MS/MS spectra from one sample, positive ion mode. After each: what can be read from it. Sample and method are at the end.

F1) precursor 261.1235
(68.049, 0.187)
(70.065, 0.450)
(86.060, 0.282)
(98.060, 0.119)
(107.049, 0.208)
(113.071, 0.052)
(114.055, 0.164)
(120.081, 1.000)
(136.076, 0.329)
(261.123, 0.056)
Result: Composition C14H17N2O3+; not identified further. Confidence 1.00. RT = 0.7 min.
Peak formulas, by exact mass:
  68.049 = C4H6N+
  70.065 = C4H8N+
  86.060 = C4H8NO+
  98.060 = C5H8NO+
  107.049 = C7H7O+
  113.071 = C5H9N2O+
  114.055 = C5H8NO2+
  120.081 = C8H10N+
  136.076 = C8H10NO+
  261.123 = C14H17N2O3+ (precursor)

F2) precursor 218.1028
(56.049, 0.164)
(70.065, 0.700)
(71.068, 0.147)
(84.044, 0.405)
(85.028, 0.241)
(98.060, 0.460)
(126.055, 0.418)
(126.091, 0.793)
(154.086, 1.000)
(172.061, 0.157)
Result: C9H16NO5+; most likely C9H15NO5 as [M+H]+. No structure assigned. Likely class: Carboxylic acids and derivatives. Confidence 0.99. RT = 1.1 min.
Candidates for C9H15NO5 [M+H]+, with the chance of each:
  2-morpholin-4-ylpentanedioic acid, O=C(O)CCC(C(=O)O)N1CCOCC1: 0.27
  not listed: 0.73
Peak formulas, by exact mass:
  56.049 = C3H6N+
  70.065 = C4H8N+
  84.044 = C4H6NO+
  85.028 = C4H5O2+
  98.060 = C5H8NO+
  126.055 = C6H8NO2+ (loss of C3H8O3)
  126.091 = C7H12NO+ (loss of C2H4O4)
  154.086 = C8H12NO2+ (loss of CH2O2 + H2O)
  172.061 = C7H10NO4+ (loss of C2H6O)

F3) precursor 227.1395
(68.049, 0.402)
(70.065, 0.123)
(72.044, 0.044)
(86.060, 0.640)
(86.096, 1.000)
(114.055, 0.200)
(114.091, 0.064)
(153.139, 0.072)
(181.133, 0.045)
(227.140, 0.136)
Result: C11H18N2O3, [M+H]+: cyclo(L-Leu-L-4-Hyp) or an isomer (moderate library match). CC(C)CC1NC(=O)C2CC(O)CN2C1=O. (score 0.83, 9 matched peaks). RT = 0.6 min.
Peak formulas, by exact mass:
  68.049 = C4H6N+
  86.060 = C4H8NO+
  86.096 = C5H12N+
  114.055 = C5H8NO2+
  114.091 = C6H12NO+
  153.139 = C9H17N2+ (loss of C2H2O3)
  181.133 = C10H17N2O+ (loss of CH2O2)
  227.140 = C11H19N2O3+ (precursor)

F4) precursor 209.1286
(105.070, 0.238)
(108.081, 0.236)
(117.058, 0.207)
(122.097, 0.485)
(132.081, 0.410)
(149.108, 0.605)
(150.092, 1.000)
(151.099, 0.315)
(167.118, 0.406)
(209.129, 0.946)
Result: Composition C11H17N2O2+; not identified further. Confidence 0.99. RT = 1.2 min.
Peak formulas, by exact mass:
  105.070 = C8H9+
  108.081 = C7H10N+
  117.058 = C8H7N+•
  122.097 = C8H12N+ (loss of C3H5NO2)
  132.081 = C9H10N+ (loss of C2H7NO2)
  149.108 = C9H13N2+ (loss of C2H4O2)
  150.092 = C9H12NO+ (loss of C2H5NO)
  151.099 = C9H13NO+•
  167.118 = C9H15N2O+ (loss of C2H2O)
  209.129 = C11H17N2O2+ (precursor)

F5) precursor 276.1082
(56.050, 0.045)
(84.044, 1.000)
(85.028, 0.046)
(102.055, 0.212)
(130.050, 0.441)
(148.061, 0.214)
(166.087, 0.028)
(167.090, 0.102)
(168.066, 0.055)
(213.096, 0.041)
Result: Composition C11H18NO7+; not identified further. Confidence 0.99. RT = 0.9 min.
Peak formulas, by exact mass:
  56.050 = C3H6N+
  84.044 = C4H6NO+
  85.028 = C4H5O2+
  102.055 = C4H8NO2+
  130.050 = C5H8NO3+
  148.061 = C5H10NO4+
  168.066 = C8H10NO3+

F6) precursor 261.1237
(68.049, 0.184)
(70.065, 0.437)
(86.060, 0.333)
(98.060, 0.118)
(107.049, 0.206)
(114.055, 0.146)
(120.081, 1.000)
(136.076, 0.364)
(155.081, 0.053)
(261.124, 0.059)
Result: Composition C14H17N2O3+; not identified further. Likely class: Carboxylic acids and derivatives. Confidence 1.00. RT = 0.6 min.
Peak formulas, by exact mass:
  68.049 = C4H6N+
  70.065 = C4H8N+
  86.060 = C4H8NO+
  98.060 = C5H8NO+
  107.049 = C7H7O+
  114.055 = C5H8NO2+
  120.081 = C8H10N+
  136.076 = C8H10NO+
  155.081 = C7H11N2O2+
  261.124 = C14H17N2O3+ (precursor)

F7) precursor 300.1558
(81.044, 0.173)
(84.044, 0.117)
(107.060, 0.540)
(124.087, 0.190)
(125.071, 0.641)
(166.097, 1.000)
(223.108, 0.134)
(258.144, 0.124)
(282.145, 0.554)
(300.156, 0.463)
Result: Composition C13H22N3O5+; not identified further. Confidence 0.94. RT = 1.1 min.
Peak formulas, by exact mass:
  81.044 = C4H5N2+
  84.044 = C4H6NO+
  107.060 = C6H7N2+
  124.087 = C6H10N3+
  125.071 = C6H9N2O+
  166.097 = C8H12N3O+
  223.108 = C11H15N2O3+ (loss of C2H7NO2)
  258.144 = C11H20N3O4+ (loss of C2H2O)
  282.145 = C13H20N3O4+ (loss of H2O)
  300.156 = C13H22N3O5+ (precursor)

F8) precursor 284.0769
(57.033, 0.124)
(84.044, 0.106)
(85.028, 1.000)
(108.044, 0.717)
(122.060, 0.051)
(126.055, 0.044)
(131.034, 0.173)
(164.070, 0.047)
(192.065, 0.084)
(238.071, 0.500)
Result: Composition C12H14NO7+; not identified further. Confidence 0.99. RT = 0.9 min.
Peak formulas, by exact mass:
  57.033 = C3H5O+
  84.044 = C4H6NO+
  85.028 = C4H5O2+
  108.044 = C6H6NO+
  122.060 = C7H8NO+
  126.055 = C6H8NO2+
  131.034 = C5H7O4+
  164.070 = C9H10NO2+
  192.065 = C10H10NO3+ (loss of C2H4O4)
  238.071 = C11H12NO5+ (loss of CH2O2)

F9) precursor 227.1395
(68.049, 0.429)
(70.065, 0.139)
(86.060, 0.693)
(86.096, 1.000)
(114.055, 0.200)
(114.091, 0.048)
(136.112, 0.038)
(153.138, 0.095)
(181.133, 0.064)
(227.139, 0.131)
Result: Level 3: C11H18N2O3 | [M+H]+ | cyclo(L-Leu-L-4-Hyp) or isomer | CC(C)CC1NC(=O)C2CC(O)CN2C1=O. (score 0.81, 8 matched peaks). RT = 0.6 min.
Peak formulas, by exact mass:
  68.049 = C4H6N+
  86.060 = C4H8NO+
  86.096 = C5H12N+
  114.055 = C5H8NO2+
  114.091 = C6H12NO+
  136.112 = C9H14N+ (loss of C2H5NO3)
  153.138 = C9H17N2+ (loss of C2H2O3)
  181.133 = C10H17N2O+ (loss of CH2O2)
  227.139 = C11H19N2O3+ (precursor)

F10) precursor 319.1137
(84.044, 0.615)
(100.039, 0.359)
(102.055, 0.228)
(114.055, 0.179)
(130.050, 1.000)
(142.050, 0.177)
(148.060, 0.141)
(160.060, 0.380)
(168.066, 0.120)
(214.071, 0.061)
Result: C12H19N2O8+; most likely C12H18N2O8 as [M+H]+. No structure assigned. Confidence 0.98. RT = 1.2 min.
Candidates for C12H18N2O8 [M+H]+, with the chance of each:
  CC(=O)NC(CCC(=O)NC(CCC(=O)O)C(=O)O)C(=O)O (in silico): 0.15
  CC(=O)NC(CCC(=O)O)C(=O)NC(CCC(=O)O)C(=O)O: 0.07
  not listed: 0.78
Peak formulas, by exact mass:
  84.044 = C4H6NO+
  100.039 = C4H6NO2+
  102.055 = C4H8NO2+
  114.055 = C5H8NO2+
  130.050 = C5H8NO3+
  142.050 = C6H8NO3+
  148.060 = C5H10NO4+
  160.060 = C6H10NO4+
  168.066 = C8H10NO3+
  214.071 = C9H12NO5+

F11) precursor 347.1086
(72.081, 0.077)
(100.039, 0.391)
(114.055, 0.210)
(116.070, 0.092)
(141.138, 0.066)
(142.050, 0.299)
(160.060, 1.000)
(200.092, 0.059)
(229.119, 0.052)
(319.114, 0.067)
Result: Best ion formula, uncertain: C13H19N2O9+. Confidence 0.56. RT = 1.1 min.
Peak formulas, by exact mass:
  72.081 = C4H10N+
  100.039 = C4H6NO2+
  114.055 = C5H8NO2+
  116.070 = C5H10NO2+
  142.050 = C6H8NO3+
  160.060 = C6H10NO4+
  200.092 = C9H14NO4+
  229.119 = C10H17N2O4+
  319.114 = C12H19N2O8+ (loss of CO)

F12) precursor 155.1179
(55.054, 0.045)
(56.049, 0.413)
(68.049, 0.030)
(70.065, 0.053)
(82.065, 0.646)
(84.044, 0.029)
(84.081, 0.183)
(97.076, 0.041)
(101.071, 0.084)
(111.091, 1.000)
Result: Composition C8H15N2O+; not identified further. Confidence 0.99. RT = 1.1 min.
Peak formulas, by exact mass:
  55.054 = C4H7+
  56.049 = C3H6N+ (loss of C5H9NO)
  70.065 = C4H8N+ (loss of C4H7NO)
  82.065 = C5H8N+ (loss of C3H7NO)
  84.081 = C5H10N+ (loss of C3H5NO)
  97.076 = C5H9N2+ (loss of C3H6O)
  101.071 = C4H9N2O+ (loss of C4H6)
  111.091 = C6H11N2+ (loss of C2H4O)

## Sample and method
Species: Amycolatopsis japonicum
MS platform: Orbitrap ID-X
Preparation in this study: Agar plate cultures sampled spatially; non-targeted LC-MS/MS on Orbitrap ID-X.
Setting: agar plate
Project: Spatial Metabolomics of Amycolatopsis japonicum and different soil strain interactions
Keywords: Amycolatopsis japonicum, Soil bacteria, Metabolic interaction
